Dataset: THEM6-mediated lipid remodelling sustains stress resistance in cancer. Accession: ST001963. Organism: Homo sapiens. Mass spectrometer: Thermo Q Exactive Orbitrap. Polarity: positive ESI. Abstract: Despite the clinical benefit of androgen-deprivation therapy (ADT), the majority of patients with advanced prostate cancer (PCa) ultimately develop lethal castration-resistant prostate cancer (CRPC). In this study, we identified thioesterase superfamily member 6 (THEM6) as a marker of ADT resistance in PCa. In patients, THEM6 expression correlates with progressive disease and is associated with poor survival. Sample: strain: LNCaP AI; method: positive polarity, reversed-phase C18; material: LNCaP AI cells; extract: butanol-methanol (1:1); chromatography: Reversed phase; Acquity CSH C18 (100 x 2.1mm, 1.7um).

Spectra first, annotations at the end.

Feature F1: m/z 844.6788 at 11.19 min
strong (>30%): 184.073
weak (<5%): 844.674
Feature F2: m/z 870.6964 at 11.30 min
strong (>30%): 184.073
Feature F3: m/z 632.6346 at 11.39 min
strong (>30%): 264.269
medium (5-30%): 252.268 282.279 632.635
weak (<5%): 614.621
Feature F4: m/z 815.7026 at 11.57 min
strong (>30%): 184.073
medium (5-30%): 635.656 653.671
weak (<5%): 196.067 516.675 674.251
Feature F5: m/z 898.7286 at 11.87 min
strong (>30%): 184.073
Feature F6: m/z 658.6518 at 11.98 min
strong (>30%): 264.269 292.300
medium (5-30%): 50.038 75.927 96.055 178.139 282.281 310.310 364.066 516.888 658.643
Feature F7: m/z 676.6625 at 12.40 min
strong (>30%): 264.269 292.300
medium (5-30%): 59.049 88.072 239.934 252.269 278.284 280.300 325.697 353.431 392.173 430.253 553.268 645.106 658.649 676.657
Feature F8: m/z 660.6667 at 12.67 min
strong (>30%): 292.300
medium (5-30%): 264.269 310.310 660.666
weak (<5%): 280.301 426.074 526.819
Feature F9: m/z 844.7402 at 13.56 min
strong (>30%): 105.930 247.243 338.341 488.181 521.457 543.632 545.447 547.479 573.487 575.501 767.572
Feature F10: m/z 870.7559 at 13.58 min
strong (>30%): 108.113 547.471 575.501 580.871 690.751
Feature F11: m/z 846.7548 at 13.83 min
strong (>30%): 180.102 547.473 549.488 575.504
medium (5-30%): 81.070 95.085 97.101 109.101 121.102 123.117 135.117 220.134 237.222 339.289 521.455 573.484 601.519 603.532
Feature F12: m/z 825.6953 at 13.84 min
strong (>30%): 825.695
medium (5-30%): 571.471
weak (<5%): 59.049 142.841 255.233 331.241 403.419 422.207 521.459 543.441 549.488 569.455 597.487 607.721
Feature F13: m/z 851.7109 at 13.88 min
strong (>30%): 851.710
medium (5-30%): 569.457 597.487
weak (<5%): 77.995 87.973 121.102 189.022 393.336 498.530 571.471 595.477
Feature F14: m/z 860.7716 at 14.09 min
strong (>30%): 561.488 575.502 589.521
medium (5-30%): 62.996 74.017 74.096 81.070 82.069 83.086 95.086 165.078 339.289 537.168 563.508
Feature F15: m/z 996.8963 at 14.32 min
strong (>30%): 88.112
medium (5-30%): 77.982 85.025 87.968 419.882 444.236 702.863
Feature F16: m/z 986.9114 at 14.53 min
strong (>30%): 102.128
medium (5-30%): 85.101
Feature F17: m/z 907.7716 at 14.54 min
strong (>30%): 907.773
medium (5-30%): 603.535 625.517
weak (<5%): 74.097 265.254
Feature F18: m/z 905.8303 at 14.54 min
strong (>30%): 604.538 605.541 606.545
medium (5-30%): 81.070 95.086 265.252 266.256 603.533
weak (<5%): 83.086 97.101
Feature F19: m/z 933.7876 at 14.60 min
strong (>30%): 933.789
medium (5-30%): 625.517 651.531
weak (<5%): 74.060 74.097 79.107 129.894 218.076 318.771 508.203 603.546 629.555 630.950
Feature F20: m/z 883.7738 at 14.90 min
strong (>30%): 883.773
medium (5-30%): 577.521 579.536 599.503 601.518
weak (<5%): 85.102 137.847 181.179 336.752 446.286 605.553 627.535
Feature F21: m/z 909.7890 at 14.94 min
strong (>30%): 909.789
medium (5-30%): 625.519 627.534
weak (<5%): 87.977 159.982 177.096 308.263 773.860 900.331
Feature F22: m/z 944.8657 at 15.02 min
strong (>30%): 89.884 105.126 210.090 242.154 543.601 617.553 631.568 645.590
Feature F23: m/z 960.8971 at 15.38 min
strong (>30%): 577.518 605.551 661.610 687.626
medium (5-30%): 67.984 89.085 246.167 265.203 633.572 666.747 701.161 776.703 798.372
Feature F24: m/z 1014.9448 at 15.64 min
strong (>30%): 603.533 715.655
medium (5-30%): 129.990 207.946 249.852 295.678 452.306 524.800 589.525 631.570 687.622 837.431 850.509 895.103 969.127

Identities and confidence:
F1 (844.6788): C48H95NO8P+; most likely C48H94NO8P as [M+H]+. No structure assigned. Likely class: Glycerophospholipids.
Annotated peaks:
- 184.073: C5H15NO4P+
- 844.674: precursor
F2 (870.6964): phosphatidylcholine; PC 42:2; C50H96NO8P; [M+H]+.
Annotated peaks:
- 184.073: C5H15NO4P+
F3 (632.6346): The ion is C42H82NO2+. Likely class: Sphingolipids. Confidence 1.00.
Annotated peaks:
- 252.268: C17H34N+
- 264.269: C18H34N+
- 282.279: C18H36NO+
- 632.635: precursor
F4 (815.7026): Lipid: SM 42:1;O2 (C47H95N2O6P, [M+H]+).
Annotated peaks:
- 184.073: C5H15NO4P+
F5 (898.7286): C52H101NO8P+; most likely C52H100NO8P as [M+H]+. No structure assigned. Likely class: Glycerophospholipids. Confidence 0.99.
Annotated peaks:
- 184.073: C5H15NO4P+
F6 (658.6518): The ion is C44H84NO2+. Likely class: Sphingolipids. Confidence 1.00.
Annotated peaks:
- 264.269: C18H34N+
- 282.281: C18H36NO+
- 292.300: C20H38N+
- 310.310: C20H40NO+
- 658.643: precursor
F7 (676.6625): C44H86NO3+; most likely C44H85NO3 as [M+H]+. No structure assigned. Likely class: Sphingolipids.
Annotated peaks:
- 59.049: C3H7O+
- 252.269: C17H34N+
- 264.269: C18H34N+
- 278.284: C19H36N+
- 280.300: C19H38N+
- 292.300: C20H38N+
- 658.649: C44H84NO2+ (H2O lost)
- 676.657: precursor
F8 (660.6667): The ion is C44H86NO2+. Likely class: Sphingolipids. Confidence 1.00.
Annotated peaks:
- 264.269: C18H34N+
- 280.301: C19H38N+
- 292.300: C20H38N+
- 310.310: C20H40NO+
- 660.666: precursor
F9 (844.7402): The ion is C53H98NO6+. Likely class: Glycerolipids. Confidence 0.98.
Annotated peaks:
- 247.243: C18H31+
- 338.341: C22H44NO+
- 521.457: C33H61O4+
- 545.447: C34H59NO4+•
- 573.487: C37H65O4+
F10 (870.7559): The ion is C55H100NO6+. Likely class: Glycerolipids. Confidence 0.99.
Annotated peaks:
- 547.471: C35H63O4+
- 575.501: C37H67O4+
- 690.751: C47H96NO+ (C8H4O5 lost)
F11 (846.7548): The ion is C53H100NO6+. Likely class: Glycerolipids.
Annotated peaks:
- 81.070: C6H9+
- 95.085: C7H11+
- 97.101: C7H13+
- 109.101: C8H13+
- 121.102: C9H13+
- 123.117: C9H15+
- 135.117: C10H15+
- 180.102: C10H14NO2+
- 220.134: C13H18NO2+
- 237.222: C16H29O+
- 339.289: C21H39O3+
- 521.455: C33H61O4+
- 547.473: C35H63O4+
- 549.488: C35H65O4+
- 575.504: C37H67O4+
- 601.519: C39H69O4+
F12 (825.6953): C51H94NaO6+; most likely C51H94O6 as [M+Na]+. No structure assigned. Likely class: Glycerolipids. Confidence 0.94.
Annotated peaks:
- 59.049: C3H7O+
- 255.233: C16H31O2+
- 521.459: C33H61O4+
- 569.455: C35H62NaO4+
- 597.487: C37H66NaO4+
- 825.695: precursor
F13 (851.7109): Ion formula probably C53H96NaO6+.
Annotated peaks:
- 121.102: C9H13+
- 851.710: precursor
F14 (860.7716): The ion is C54H102NO6+. Likely class: Glycerolipids.
Annotated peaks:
- 81.070: C6H9+
- 83.086: C6H11+
- 95.086: C7H11+
- 165.078: C9H11NO2+•
- 339.289: C21H39O3+
- 561.488: C36H65O4+
- 575.502: C37H67O4+
- 589.521: C38H69O4+
F15 (996.8963): The ion is C64H118NO6+. Confidence 0.96.
F16 (986.9114): The ion is C63H120NO6+. Confidence 0.91.
Annotated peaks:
- 85.101: C6H13+
F17 (907.7716): Ion formula probably C57H104NaO6+.
Annotated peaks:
- 265.254: C18H33O+
- 907.773: precursor
F18 (905.8303): The ion is C56H109N2O6+. This ion alone may not settle the call.
Annotated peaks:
- 81.070: C6H9+
- 95.086: C7H11+
- 265.252: C18H33O+
- 605.541: C38H71NO4+•
- 606.545: C38H72NO4+
F19 (933.7876): C59H106NaO6+; most likely C59H106O6 as [M+Na]+. No structure assigned. Likely class: Glycerolipids.
Annotated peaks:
- 603.546: C41H72NaO+
- 651.531: C41H72NaO4+
- 933.789: precursor
F20 (883.7738): C55H104NaO6+; most likely C55H104O6 as [M+Na]+. No structure assigned. Likely class: Glycerolipids.
Annotated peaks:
- 85.102: C6H13+
- 577.521: C37H69O4+
- 579.536: C37H71O4+
- 599.503: C37H68NaO4+
- 605.553: C39H73O4+
- 627.535: C39H72NaO4+
- 883.773: precursor
F21 (909.7890): Ion formula probably C57H106NaO6+.
Annotated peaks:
- 625.519: C39H70NaO4+
- 909.789: precursor
F22 (944.8657): The ion is C60H114NO6+. Likely class: Glycerolipids. Confidence 1.00.
Annotated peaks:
- 210.090: C11H14O4+•
- 242.154: C16H20NO+
- 617.553: C40H73O4+
- 631.568: C41H75O4+
F23 (960.8971): triacylglycerol; TG 58:2; C61H114O6; [M+NH4]+.
Annotated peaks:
- 265.203: C16H27NO2+•
- 577.518: C37H69O4+
- 605.551: C39H73O4+
- 633.572: C40H75NO4+•
- 661.610: C43H81O4+
- 687.626: C45H83O4+
F24 (1014.9448): [M+NH4]+ of TG 62:3, C65H120O6 (rule-based lipid annotation).
Annotated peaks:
- 129.990: C4H2O5+•
- 603.533: C39H71O4+
